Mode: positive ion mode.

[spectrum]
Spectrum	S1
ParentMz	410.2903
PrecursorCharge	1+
79.055:66.06 "C6H7+"
81.070:70.75 "C6H9+"
85.029:100.00 "C4H5O2+"
91.054:78.42 "C7H7+"
93.070:75.59 "C7H9+"
105.070:71.68 "C8H9+"
117.070:69.09 "C9H9+"
119.086:74.95 "C9H11+"
129.070:60.64 "C10H9+"
131.086:83.20 "C10H11+"
133.101:57.86 "C10H13+"
143.086:83.20 "C11H11+"
145.101:68.16 "C11H13+"
157.101:59.13 "C12H13+"
Assignment: Ion formula C23H40NO5+; adduct and structure open. (p = 1.00). RT = 587 s

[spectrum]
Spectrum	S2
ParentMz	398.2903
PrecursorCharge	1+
81.070:60.69 "C6H9+"
91.054:86.47 "C7H7+"
93.070:77.88 "C7H9+"
99.044:97.02 "C5H7O2+"
105.070:63.23 "C8H9+"
117.070:100.00 "C9H9+"
119.086:73.49 "C9H11+"
131.070:70.46 "C6H11O3+"
131.086:90.43 "C10H11+"
133.101:73.14 "C10H13+"
145.101:70.02 "C11H13+"
157.101:59.81 "C12H13+"
161.096:85.30 "C11H13O+"
183.117:67.63 "C14H15+"
Assignment: Ion formula C22H40NO5+; adduct and structure open. (p = 1.00). RT = 590 s

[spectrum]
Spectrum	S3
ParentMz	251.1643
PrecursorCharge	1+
79.054:41.09 "C6H7+"
91.054:31.03 "C7H7+"
93.070:64.55 "C7H9+"
121.101:26.44 "C9H13+"
123.081:19.25 "C8H11O+"
131.086:20.89 "C10H11+"
141.070:30.10
143.086:32.62
145.101:94.63 "C11H13+"
159.117:39.55 "C12H15+ loss of C3H8O3"
169.101:100.00 "C13H13+ loss of C2H10O3"
187.112:59.08 "C13H15O+ loss of C2H8O2"
219.138:37.67 "C14H19O2+ loss of CH4O"
251.164:23.57 "precursor"
Assignment: Ion formula C15H23O3+; adduct and structure open. (p = 1.00). RT = 593 s

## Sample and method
Source given for the study: Ocean Environmental Samples
MS platform: Q Exactive
Study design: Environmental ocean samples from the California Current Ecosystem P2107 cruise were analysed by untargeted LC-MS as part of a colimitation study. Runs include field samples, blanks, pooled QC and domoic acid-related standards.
Sample metadata: method: Q Exactive
Project: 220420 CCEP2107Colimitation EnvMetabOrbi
Keywords: Ocean
Repository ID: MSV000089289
